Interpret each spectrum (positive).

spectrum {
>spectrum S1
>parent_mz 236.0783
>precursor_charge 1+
70.0649: 147
71.0682: 80
72.0805: 129
82.0524: 49
110.0710: 268 C5H8N3+ (C4H2N2O3 lost)
111.0745: 223
120.0806: 224
139.0613: 688 C5H7N4O+ (C4H3NO2 lost)
163.1057: 46
166.0724: 290 C6H8N5O+ (C3H2O2 lost)
194.0673: 1000 C7H8N5O2+ (C2H2O lost)
}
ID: Ion C9H10N5O3+, likely [M+H]+ of C9H9N5O3; structure open. Class: Pteridines and derivatives. (p = 0.91). RT 67 s.
Possible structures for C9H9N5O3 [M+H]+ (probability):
  CC(=O)Nc1nc2[nH]c(=O)c(C)nc2c(=O)[nH]1 (in silico): 5%
  N-(7-methyl-4,6-dioxo-3,5-dihydropteridin-2-yl)acetamide, CC(=O)Nc1nc2nc(C)c(=O)[nH]c2c(=O)[nH]1: 4%
  CC(=O)C=C1Nc2[nH]c(N)nc(=O)c2NC1=O (in silico): 3%
  not listed: 88%

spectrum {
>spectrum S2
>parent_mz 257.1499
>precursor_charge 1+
69.0334: 90 C4H5O+ (C8H16N2O3 lost)
70.0649: 101 C4H8N+ (C8H13NO4 lost)
72.0806: 216 C4H10N+ (C8H11NO4 lost)
80.0494: 113 C5H6N+ (C7H15NO4 lost)
82.0650: 261 C5H8N+ (C7H13NO4 lost)
85.0284: 55 C4H5O2+ (C8H16N2O2 lost)
96.0443: 53 C5H6NO+ (C7H15NO3 lost)
97.0285: 58 C5H5O2+ (C7H16N2O2 lost)
98.0597: 50 C5H8NO+ (C7H13NO3 lost)
98.0963: 194 C6H12N+ (C6H9NO4 lost)
108.0443: 1000 C6H6NO+ (C6H15NO3 lost)
110.0713: 58
125.0709: 803 C6H9N2O+ (C6H12O3 lost)
144.1020: 109 C7H14NO2+ (C5H7NO2 lost)
149.0236: 125
199.1080: 150 C9H15N2O3+ (C3H6O lost)
240.0871: 192
257.1503: 831 precursor
}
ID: Ion formula probably C12H21N2O4+. (p = 0.89). RT 70 s.

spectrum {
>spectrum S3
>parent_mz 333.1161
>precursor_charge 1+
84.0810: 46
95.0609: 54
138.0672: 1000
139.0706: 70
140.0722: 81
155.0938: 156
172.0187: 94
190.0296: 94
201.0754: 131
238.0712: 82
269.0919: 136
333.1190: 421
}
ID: No confident match or formula. RT 79 s.

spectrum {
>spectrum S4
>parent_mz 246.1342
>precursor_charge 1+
55.9342: 114
57.0333: 100 C3H5O+ (C8H15NO4 lost)
59.0363: 162
69.0332: 138 C4H5O+ (C7H15NO4 lost)
69.0696: 329 C5H9+ (C6H11NO5 lost)
70.0648: 143 C4H8N+ (C7H12O5 lost)
85.0281: 162 C4H5O2+ (C7H15NO3 lost)
86.0961: 905 C5H12N+ (C6H8O5 lost)
87.0312: 503
87.0438: 86 C4H7O2+ (C7H13NO3 lost)
98.0961: 376 C6H12N+ (C5H8O5 lost)
114.0547: 306 C5H8NO2+ (C6H12O3 lost)
128.1067: 95 C7H14NO+ (C4H6O4 lost)
131.0575: 448
131.9502: 199
182.1176: 300 C10H16NO2+ (CH2O2 + H2O lost)
200.1282: 1000 C10H18NO3+ (CH2O2 lost)
228.1234: 155 C11H18NO4+ (H2O lost)
}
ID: Ion formula C11H20NO5+; adduct and structure open. Class: Carboxylic acids and derivatives. (p = 1.00). RT 80 s.

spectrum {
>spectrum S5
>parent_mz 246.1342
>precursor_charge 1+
55.9343: 125
57.0334: 101 C3H5O+ (C8H15NO4 lost)
59.0364: 182
69.0333: 117 C4H5O+ (C7H15NO4 lost)
69.0696: 275 C5H9+ (C6H11NO5 lost)
85.0281: 157 C4H5O2+ (C7H15NO3 lost)
86.0962: 1000 C5H12N+ (C6H8O5 lost)
87.0312: 559
90.9474: 89
98.0962: 416 C6H12N+ (C5H8O5 lost)
114.0548: 318 C5H8NO2+ (C6H12O3 lost)
128.1069: 101 C7H14NO+ (C4H6O4 lost)
131.0576: 509
131.9503: 220
146.1175: 158 C7H16NO2+ (C4H4O3 lost)
182.1177: 322 C10H16NO2+ (CH2O2 + H2O lost)
200.1282: 993 C10H18NO3+ (CH2O2 lost)
228.1236: 183 C11H18NO4+ (H2O lost)
}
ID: Ion formula C11H20NO5+; adduct and structure open. (p = 0.99). RT 83 s.

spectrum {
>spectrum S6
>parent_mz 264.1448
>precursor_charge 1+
55.9342: 295
69.0332: 178 C4H5O+ (C7H17NO5 lost)
72.9369: 192
85.0281: 236 C4H5O2+ (C7H17NO4 lost)
86.0961: 707 C5H12N+ (C6H10O6 lost)
90.9474: 180
98.0962: 280 C6H12N+ (C5H10O6 lost)
126.0370: 464
131.0575: 264
131.9502: 833
144.9581: 387
145.9659: 190
157.9660: 258
169.9661: 342
173.9611: 328
182.1178: 247 C10H16NO2+ (CH6O4 lost)
185.9610: 196
200.1282: 1000 C10H18NO3+ (CH2O2 + H2O lost)
}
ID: Ion formula C11H22NO6+; adduct and structure open. (p = 0.96). RT 83 s.

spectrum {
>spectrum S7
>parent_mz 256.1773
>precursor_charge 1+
55.0542: 64 C4H7+
57.0699: 75 C4H9+ (C7H13N5O2 lost)
60.0556: 125
70.0650: 152 C4H8N+ (C7H14N4O2 lost)
72.0805: 139 C4H10N+ (C7H12N4O2 lost)
88.0754: 95 C4H10NO+ (C7H12N4O lost)
98.0600: 380 C5H8NO+ (C6H14N4O lost)
98.0964: 45 C6H12N+ (C5H10N4O2 lost)
99.0917: 84 C5H11N2+ (C6H11N3O2 lost)
123.0551: 56 C6H7N2O+ (C5H15N3O lost)
124.0592: 54
124.1120: 64 C8H14N+ (C3H8N4O2 lost)
127.0864: 93 C6H11N2O+ (C5H11N3O lost)
152.1071: 113 C9H14NO+ (C2H8N4O lost)
169.1339: 584 C9H17N2O+ (C2H5N3O lost)
197.1289: 1000 C10H17N2O2+ (CH5N3 lost)
239.1507: 48 C11H19N4O2+ (NH3 lost)
256.1781: 225 precursor
}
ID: Ion C11H22N5O2+, likely [M+H]+ of C11H21N5O2; structure open. Class: Carboxylic acids and derivatives. (p = 0.98). RT 88 s.
Possible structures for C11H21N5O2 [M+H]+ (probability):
  CC(C)C1NC(=O)C(CCCNC(=N)N)NC1=O (in silico): 20%
  not listed: 80%

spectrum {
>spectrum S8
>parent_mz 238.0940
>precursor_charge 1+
55.9342: 287
60.0443: 167 C2H6NO+ (C7H6N4O2 lost)
70.0650: 153 C4H8N+ (C5H4N4O3 lost)
72.0806: 46
96.9612: 65
98.0599: 60 C5H8NO+ (C4H4N4O2 lost)
114.9715: 70
128.9506: 145
137.0349: 76 C6H5N2O2+ (C3H7N3O lost)
141.1385: 143
151.0613: 178 C6H7N4O+ (C3H5NO2 lost)
155.0452: 151 C6H7N2O3+ (C3H5N3 lost)
167.0568: 152 C6H7N4O2+ (C3H5NO lost)
178.0721: 43 C7H8N5O+ (C2H4O2 lost)
179.0567: 1000 C7H7N4O2+ (C2H5NO lost)
}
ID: Ion C9H12N5O3+, likely [M+H]+ of C9H11N5O3; structure open. (p = 0.99). RT 91 s.

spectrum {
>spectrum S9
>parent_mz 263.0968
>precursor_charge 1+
55.9343: 20
70.0649: 31 C4H8N+ (C8H7N3OS lost)
114.0910: 27 C6H12NO+ (C6H3N3S lost)
115.0209: 419 C5H7OS+ (C7H8N4 lost)
122.0707: 25 C6H8N3+ (C6H7NOS lost)
131.9503: 35
147.0788: 77 C8H9N3+•
149.0819: 137 C7H9N4+ (C5H6OS lost)
162.0410: 35
191.0527: 27
199.0975: 87 C11H11N4+ (CH4OS lost)
200.1052: 28
216.0598: 22 C11H10N3S+ (CH5NO lost)
222.0694: 46 C10H12N3OS+ (C2H3N lost)
232.0778: 153 C11H12N4S+•
233.0858: 34 C11H13N4S+ (CH2O lost)
245.0856: 36 C12H13N4S+ (H2O lost)
263.0962: 1000 precursor
}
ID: Ion formula C12H15N4OS+; adduct and structure open. Class: Diazines. (p = 1.00). RT 94 s.

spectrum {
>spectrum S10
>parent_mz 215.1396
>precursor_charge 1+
55.0542: 181 C4H7+ (C6H12N2O3 lost)
55.9344: 130
70.0651: 679 C4H8N+ (C6H11NO3 lost)
72.0807: 1000 C4H10N+ (C6H9NO3 lost)
84.0807: 62 C5H10N+ (C5H9NO3 lost)
116.0707: 676 C5H10NO2+ (C5H9NO lost)
128.9511: 57
}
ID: Formula C10H18N2O3, ion [M+H]+. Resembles Valylproline (C(N)(C(=O)N1CCCC1C(=O)O)C(C)C) but not peak for peak; possibly an isomer. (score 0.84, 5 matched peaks). RT 94 s.

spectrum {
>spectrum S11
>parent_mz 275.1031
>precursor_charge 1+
84.0443: 450 C4H6NO+ (C10H9NO3 lost)
86.0964: 125
91.0542: 59 C7H7+ (C7H8N2O4 lost)
107.0492: 469 C7H7O+ (C7H8N2O3 lost)
119.0492: 109 C8H7O+ (C6H8N2O3 lost)
136.0759: 1000 C8H10NO+ (C6H5NO3 lost)
173.1288: 167
202.0871: 56 C12H12NO2+ (C2H3NO2 lost)
}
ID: Ion formula probably C14H15N2O4+. (p = 0.81). RT 95 s.

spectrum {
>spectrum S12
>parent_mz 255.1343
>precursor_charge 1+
67.0541: 41 C5H7+ (C7H12N2O4 lost)
70.0650: 52 C4H8N+ (C8H11NO4 lost)
72.0808: 41 C4H10N+ (C8H9NO4 lost)
73.0283: 53 C3H5O2+ (C9H14N2O2 lost)
81.0699: 53 C6H9+ (C6H10N2O4 lost)
85.0284: 147 C4H5O2+ (C8H14N2O2 lost)
98.0965: 1000 C6H12N+ (C6H7NO4 lost)
123.0555: 413 C6H7N2O+ (C6H12O3 lost)
125.1076: 96 C7H13N2+ (C5H6O4 lost)
143.1182: 47 C7H15N2O+ (C5H4O3 lost)
144.1023: 954 C7H14NO2+ (C5H5NO2 lost)
169.0977: 52 C8H13N2O2+ (C4H6O2 lost)
171.1136: 56 C8H15N2O2+ (C4H4O2 lost)
197.0931: 48 C9H13N2O3+ (C3H6O lost)
255.1352: 205 precursor
}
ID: Ion formula C12H19N2O4+; adduct and structure open. Class: Carboxylic acids and derivatives. (p = 0.94). RT 95 s.

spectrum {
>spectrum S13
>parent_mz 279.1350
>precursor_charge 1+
70.0650: 1000 C4H8N+
149.0236: 91 C8H5O3+ (C6H14N2O lost)
219.0576: 242
}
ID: Ion C14H19N2O4+, likely [M+H]+ of C14H18N2O4; structure open. Class: Carboxylic acids and derivatives. (p = 0.98). RT 100 s.
Possible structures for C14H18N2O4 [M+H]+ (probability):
  prolyltyrosine, O=C(O)C(Cc1ccc(O)cc1)NC(=O)C1CCCN1: 49%
  O=CN(C1CCCN1)C(Cc1ccc(O)cc1)C(=O)O: 3%
  not listed: 48%

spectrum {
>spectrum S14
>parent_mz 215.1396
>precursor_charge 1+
55.0542: 216 C4H7+ (C6H12N2O3 lost)
55.9343: 195
56.0494: 228 C3H6N+ (C7H13NO3 lost)
70.0650: 498 C4H8N+ (C6H11NO3 lost)
72.0807: 1000 C4H10N+ (C6H9NO3 lost)
81.0697: 52 C6H9+ (C4H10N2O3 lost)
84.0808: 73 C5H10N+ (C5H9NO3 lost)
98.0963: 688 C6H12N+ (C4H7NO3 lost)
116.0706: 665 C5H10NO2+ (C5H9NO lost)
125.0711: 68 C6H9N2O+ (C4H10O2 lost)
}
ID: Ion C10H19N2O3+, likely [M+H]+ of C10H18N2O3; structure open. Class: Carboxylic acids and derivatives. (p = 0.84). RT 102 s.

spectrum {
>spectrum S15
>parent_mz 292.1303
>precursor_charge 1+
84.0443: 281 C4H6NO+
98.0600: 51 C5H8NO+ (C9H10N2O3 lost)
107.0491: 826 C7H7O+ (C7H11N3O3 lost)
119.0492: 44 C8H7O+ (C6H11N3O3 lost)
136.0758: 1000 C8H10NO+ (C6H8N2O3 lost)
202.0864: 45 C12H12NO2+ (C2H6N2O2 lost)
247.1084: 108 C13H15N2O3+ (CH3NO lost)
}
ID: Ion formula C14H18N3O4+; adduct and structure open. Class: Carboxylic acids and derivatives. (p = 1.00). RT 105 s.
Possible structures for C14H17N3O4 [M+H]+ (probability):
  NC(=O)CCC1NC(=O)C(Cc2ccc(O)cc2)NC1=O (in silico): 12%
  not listed: 88%

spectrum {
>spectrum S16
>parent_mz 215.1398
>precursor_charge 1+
55.0542: 181 C4H7+ (C6H12N2O3 lost)
55.9344: 54
70.0651: 563 C4H8N+ pyrrolinium (proline/pyrrolidine immonium)
72.0807: 1000 C4H10N+ valine immonium
116.0707: 739 C5H10NO2+ from *N1CCCC1C(=O)O
}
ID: C10H18N2O3, seen as [M+H]+. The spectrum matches Valylproline, CC(C)C(N)C(=O)N1CCCC1C(=O)O (MSI level 2). Stereochemistry is not determined. Class: Organic acids and derivatives / Carboxylic acids and derivatives. RT 119 s.

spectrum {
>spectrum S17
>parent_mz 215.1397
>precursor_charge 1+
55.0545: 169 C4H7+ (C6H12N2O3 lost)
55.9347: 46
70.0654: 534 C4H8N+ pyrrolinium (proline/pyrrolidine immonium)
72.0811: 1000 C4H10N+ valine immonium
116.0714: 736 C5H10NO2+ from *N1CCCC1C(=O)O
125.0718: 60 C6H9N2O+ (C4H10O2 lost)
}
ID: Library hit: Valylproline; C10H18N2O3; [M+H]+; CC(C)C(N)C(=O)N1CCCC1C(=O)O. A positional isomer or stereoisomer could give the same spectrum. (Organic acids and derivatives / Carboxylic acids and derivatives). RT 123 s.

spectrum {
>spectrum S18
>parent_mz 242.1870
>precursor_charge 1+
67.0542: 120 C5H7+ (C7H17N3O2 lost)
69.0699: 102 C5H9+ (C7H15N3O2 lost)
70.0651: 157 C4H8N+ (C8H16N2O2 lost)
83.0603: 224 C4H7N2+ (C8H17NO2 lost)
84.0808: 1000 C5H10N+ (C7H14N2O2 lost)
85.0396: 597 C3H5N2O+ (C9H19NO lost)
86.0964: 660 C5H12N+ (C7H12N2O2 lost)
96.0808: 108 C6H10N+ (C6H14N2O2 lost)
112.0758: 332 C6H10NO+ (C6H14N2O lost)
113.0347: 125 C4H5N2O2+ (C8H19N lost)
113.1074: 591 C6H13N2+ (C6H11NO2 lost)
129.1023: 117 C6H13N2O+ (C6H11NO lost)
141.1025: 617 C7H13N2O+ (C5H11NO lost)
152.1437: 185 C10H18N+ (C2H6N2O2 lost)
169.0978: 105 C8H13N2O2+ (C4H11N lost)
197.1654: 271 C11H21N2O+ (CH3NO lost)
225.1607: 656 C12H21N2O2+ (NH3 lost)
242.1873: 209 precursor
}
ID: Ion C12H24N3O2+, likely [M+H]+ of C12H23N3O2; structure open. (p = 0.73). RT 123 s.
Possible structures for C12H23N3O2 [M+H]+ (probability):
  3-(4-aminobutyl)-6-(2-methylpropyl)piperazine-2,5-dione, CC(C)CC1NC(=O)C(CCCCN)NC1=O: 34%
  3-(4-aminobutyl)-6-[(2S)-butan-2-yl]piperazine-2,5-dione, CCC(C)C1NC(=O)C(CCCCN)NC1=O (in silico): 12%
  not listed: 54%

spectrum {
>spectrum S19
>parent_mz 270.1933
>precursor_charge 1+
60.0556: 106
70.0650: 138 C4H8N+
85.0396: 40 C3H5N2O+ (C9H19N3O lost)
86.0963: 131 C5H12N+ (C7H12N4O2 lost)
98.0599: 400 C5H8NO+ (C7H16N4O lost)
138.1276: 89 C9H16N+ (C3H8N4O2 lost)
141.1021: 45 C7H13N2O+ (C5H11N3O lost)
166.1225: 116 C10H16NO+ (C2H8N4O lost)
182.1650: 47 C10H20N3+ (C2H4N2O2 lost)
183.1491: 537 C10H19N2O+ (C2H5N3O lost)
211.1440: 1000 C11H19N2O2+ (CH5N3 lost)
253.1655: 49 C12H21N4O2+ (NH3 lost)
270.1921: 300 precursor
}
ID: Ion C12H24N5O2+, likely [M+H]+ of C12H23N5O2; structure open. Class: Carboxylic acids and derivatives. (p = 1.00). RT 127 s.
Possible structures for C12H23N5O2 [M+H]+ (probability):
  cyclo(L-Leu-Arg), CC(C)CC1NC(=O)C(CCCNC(=N)N)NC1=O: 44%
  CCC(C)C1NC(=O)C(CCCNC(=N)N)NC1=O (in silico): 7%
  not listed: 49%

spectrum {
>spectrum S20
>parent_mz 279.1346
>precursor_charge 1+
70.0650: 406 C4H8N+ pyrrolinium (proline/pyrrolidine immonium)
91.0541: 124 C7H7+ benzyl/tropylium
114.0549: 68 C5H8NO2+ from *N1CCCC1C(=O)O
116.0706: 920 C5H10NO2+ from *N1CCCC1C(=O)O
119.0491: 149 C8H7O+ (C6H12N2O3 lost)
136.0757: 1000 C8H10NO+ tyrosine immonium
219.0576: 91
}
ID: Putatively tyrosyl-proline (C14H18N2O4, [M+H]+): NC(Cc1ccc(O)cc1)C(=O)N1CCCC1C(=O)O Stereochemistry is not determined. Compound class: Organic acids and derivatives / Carboxylic acids and derivatives. RT 128 s.

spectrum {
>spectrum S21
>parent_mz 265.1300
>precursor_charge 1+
55.0542: 108 C4H7+
67.0540: 60 C5H7+ (C7H10N4O3 lost)
69.0697: 148 C5H9+ (C7H8N4O3 lost)
81.0445: 62 C4H5N2+ (C8H12N2O3 lost)
81.0696: 92 C6H9+ (C6H8N4O3 lost)
93.0701: 50 C7H9+ (C5H8N4O3 lost)
95.0854: 70 C7H11+ (C5H6N4O3 lost)
109.1012: 45 C8H13+ (C4H4N4O3 lost)
111.0803: 120 C7H11O+ (C5H6N4O2 lost)
122.0713: 56 C6H8N3+ (C6H9NO3 lost)
137.0459: 1000 C5H5N4O+ (C7H12O2 lost)
}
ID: Ion C12H17N4O3+, likely [M+H]+ of C12H16N4O3; structure open. (p = 0.95). RT 130 s.

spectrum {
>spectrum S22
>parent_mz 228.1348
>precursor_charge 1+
55.0542: 66 C4H7+ (C6H11N3O3 lost)
57.0698: 56 C4H9+ (C6H9N3O3 lost)
67.0542: 52 C5H7+ (C5H11N3O3 lost)
69.0698: 135 C5H9+ (C5H9N3O3 lost)
70.0650: 73 C4H8N+ (C6H10N2O3 lost)
73.0395: 118 C2H5N2O+ (C8H13NO2 lost)
81.0697: 43 C6H9+ (C4H9N3O3 lost)
84.0806: 87 C5H10N+ (C5H8N2O3 lost)
85.0395: 1000 C3H5N2O+ (C7H13NO2 lost)
86.0963: 132 C5H12N+ (C5H6N2O3 lost)
96.0806: 263 C6H10N+ (C4H8N2O3 lost)
98.0971: 42 C6H12N+ (C4H6N2O3 lost)
113.0346: 106 C4H5N2O2+ (C6H13NO lost)
113.1072: 684 C6H13N2+ (C4H5NO3 lost)
124.0757: 43 C7H10NO+ (C3H8N2O2 lost)
141.1023: 939 C7H13N2O+ (C3H5NO2 lost)
169.0976: 192 C8H13N2O2+ (C2H5NO lost)
211.1082: 232 C10H15N2O3+ (NH3 lost)
}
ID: Ion C10H18N3O3+, likely [M+H]+ of C10H17N3O3; structure open. Class: Carboxylic acids and derivatives. (p = 0.86). RT 131 s.
Possible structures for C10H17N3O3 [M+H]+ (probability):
  Cordycedipeptide A, CCC(C)C1NC(=O)C(CC(N)=O)NC1=O: 39%
  CC(C)CC1NC(=O)C(CC(N)=O)NC1=O: 20%
  not listed: 41%

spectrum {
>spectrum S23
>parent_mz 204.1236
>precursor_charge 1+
55.0542: 1000 C4H7+ (C5H11NO4 lost)
55.9343: 251
56.0495: 211 C3H6N+ (C6H12O4 lost)
57.0698: 106 C4H9+ (C5H9NO4 lost)
60.0443: 255 C2H6NO+ (C7H12O3 lost)
68.0494: 153 C4H6N+ (C5H12O4 lost)
69.0334: 112 C4H5O+ (C5H13NO3 lost)
70.0651: 169 C4H8N+ (C5H10O4 lost)
72.0443: 199 C3H6NO+ (C6H12O3 lost)
72.0807: 340 C4H10N+ (C5H8O4 lost)
81.0699: 127 C6H9+ (C3H9NO4 lost)
83.0854: 373 C6H11+ (C3H7NO4 lost)
84.0443: 130 C4H6NO+ (C5H12O3 lost)
88.0393: 214 C3H6NO2+ (C6H12O2 lost)
112.1122: 542 C7H14N+ (C2H4O4 lost)
126.0914: 139 C7H12NO+ (C2H6O3 lost)
131.9505: 263
158.1178: 863 C8H16NO2+ (CH2O2 lost)
}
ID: Ion formula C9H18NO4+; adduct and structure open. Class: Carboxylic acids and derivatives. (p = 1.00). RT 136 s.

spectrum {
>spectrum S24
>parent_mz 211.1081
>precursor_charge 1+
57.0699: 57 C4H9+ (C6H6N2O3 lost)
69.0698: 171 C5H9+ (C5H6N2O3 lost)
70.0650: 99 C4H8N+ (C6H7NO3 lost)
73.0395: 149 C2H5N2O+ (C8H10O2 lost)
84.0807: 68 C5H10N+ (C5H5NO3 lost)
85.0396: 1000 C3H5N2O+ (C7H10O2 lost)
86.0963: 176 C5H12N+ (C5H3NO3 lost)
96.0807: 351 C6H10N+ (C4H5NO3 lost)
113.0346: 196 C4H5N2O2+ (C6H10O lost)
113.1073: 511 C6H13N2+ (C4H2O3 lost)
124.0758: 65 C7H10NO+ (C3H5NO2 lost)
141.1024: 478 C7H13N2O+ (C3H2O2 lost)
}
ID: Ion formula C10H15N2O3+; adduct and structure open. Class: Carboxylic acids and derivatives. (p = 0.94). RT 139 s.

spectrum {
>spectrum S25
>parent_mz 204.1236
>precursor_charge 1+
55.0542: 276 C4H7+ (C5H11NO4 lost)
55.9344: 201
56.0494: 472 C3H6N+ (C6H12O4 lost)
57.0699: 242 C4H9+ (C5H9NO4 lost)
60.0443: 501 C2H6NO+ (C7H12O3 lost)
68.0494: 283 C4H6N+ (C5H12O4 lost)
69.0334: 365 C4H5O+ (C5H13NO3 lost)
72.0443: 797 C3H6NO+ (C6H12O3 lost)
72.0807: 1000 C4H10N+ (C5H8O4 lost)
81.0699: 173 C6H9+ (C3H9NO4 lost)
84.0443: 331 C4H6NO+ (C5H12O3 lost)
85.0283: 297 C4H5O2+ (C5H13NO2 lost)
96.0444: 317 C5H6NO+ (C4H12O3 lost)
108.0807: 162 C7H10N+ (C2H8O4 lost)
114.0913: 244 C6H12NO+ (C3H6O3 lost)
126.0914: 480 C7H12NO+ (C2H6O3 lost)
131.9506: 226
138.0915: 423 C8H12NO+ (CH6O3 lost)
}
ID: Ion formula C9H18NO4+; adduct and structure open. (p = 1.00). RT 142 s.

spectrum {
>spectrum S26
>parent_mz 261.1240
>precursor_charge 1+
69.0698: 42 C5H9+ (C9H8N2O3 lost)
70.0650: 1000 C4H8N+ (C10H9NO3 lost)
84.0444: 136 C4H6NO+ (C10H11NO2 lost)
84.0806: 104 C5H10N+ (C9H7NO3 lost)
86.0963: 289 C5H12N+ (C9H5NO3 lost)
98.0598: 67 C5H8NO+ (C9H9NO2 lost)
107.0490: 126 C7H7O+ (C7H10N2O2 lost)
136.0758: 270 C8H10NO+ (C6H7NO2 lost)
149.0236: 71 C8H5O3+ (C6H12N2 lost)
155.0813: 51 C7H11N2O2+ (C7H6O lost)
}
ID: [M+H]+ of C14H16N2O3: cyclo(tyrosyl-prolyl), O=C1NC(Cc2ccc(O)cc2)C(=O)N2CCCC12, or an isomer much like it. Class: Carboxylic acids and derivatives. (p = 0.97). RT 145 s.
Possible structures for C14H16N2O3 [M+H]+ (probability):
  cyclo(tyrosyl-prolyl), O=C1NC(Cc2ccc(O)cc2)C(=O)N2CCCC12: 97%
  not listed: 3%

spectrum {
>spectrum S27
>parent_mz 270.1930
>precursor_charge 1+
60.0556: 98
70.0651: 109 C4H8N+
85.0396: 54 C3H5N2O+ (C9H19N3O lost)
86.0963: 118 C5H12N+ (C7H12N4O2 lost)
98.0600: 374 C5H8NO+ (C7H16N4O lost)
112.0870: 41 C5H10N3+ (C7H14N2O2 lost)
113.1074: 63 C6H13N2+ (C6H11N3O2 lost)
138.1278: 52 C9H16N+ (C3H8N4O2 lost)
141.1023: 64 C7H13N2O+ (C5H11N3O lost)
166.1225: 52 C10H16NO+ (C2H8N4O lost)
182.1655: 49 C10H20N3+ (C2H4N2O2 lost)
183.1496: 634 C10H19N2O+ (C2H5N3O lost)
210.1607: 54 C11H20N3O+ (CH4N2O lost)
211.1445: 1000 C11H19N2O2+ (CH5N3 lost)
253.1665: 75 C12H21N4O2+ (NH3 lost)
270.1933: 311 precursor
}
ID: Ion C12H24N5O2+, likely [M+H]+ of C12H23N5O2; structure open. (p = 1.00). RT 146 s.
Possible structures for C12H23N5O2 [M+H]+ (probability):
  cyclo(L-Leu-Arg), CC(C)CC1NC(=O)C(CCCNC(=N)N)NC1=O: 44%
  CCC(C)C1NC(=O)C(CCCNC(=N)N)NC1=O (in silico): 7%
  not listed: 49%

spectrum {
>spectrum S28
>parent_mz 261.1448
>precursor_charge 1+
69.0698: 89
70.0650: 145
84.0443: 432 C4H6NO+ (C7H15NO4 lost)
86.0963: 1000 C5H12N+ (C6H9NO5 lost)
107.0489: 53
130.0499: 99 C5H8NO3+ (C6H13NO2 lost)
132.1020: 159 C6H14NO2+ (C5H7NO3 lost)
136.0756: 72
198.1132: 51 C10H16NO3+ (CH5NO2 lost)
}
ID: Level 3: C11H20N2O5 | [M+H]+ | gamma-Glutamylleucine or isomer | CC(C)CC(NC(=O)CCC(N)C(=O)O)C(=O)O. Class: Organic acids and derivatives / Carboxylic acids and derivatives. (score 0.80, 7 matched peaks). RT 149 s.

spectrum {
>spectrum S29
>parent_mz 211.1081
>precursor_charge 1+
84.0806: 106 C5H10N+ (C5H5NO3 lost)
85.0394: 1000 C3H5N2O+ (C7H10O2 lost)
86.0962: 129 C5H12N+ (C5H3NO3 lost)
113.0344: 137 C4H5N2O2+ (C6H10O lost)
113.1071: 575 C6H13N2+ (C4H2O3 lost)
141.1022: 399 C7H13N2O+ (C3H2O2 lost)
169.0974: 89 C8H13N2O2+ (C2H2O lost)
}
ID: Ion formula C10H15N2O3+; adduct and structure open. Class: Carboxylic acids and derivatives. (p = 0.94). RT 150 s.

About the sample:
Species: Burkholderia
MS platform: Orbitrap ID-X
Sample: extract: butanol; method: Orbitrap ID-X LC-MS/MS; medium: M20
Project: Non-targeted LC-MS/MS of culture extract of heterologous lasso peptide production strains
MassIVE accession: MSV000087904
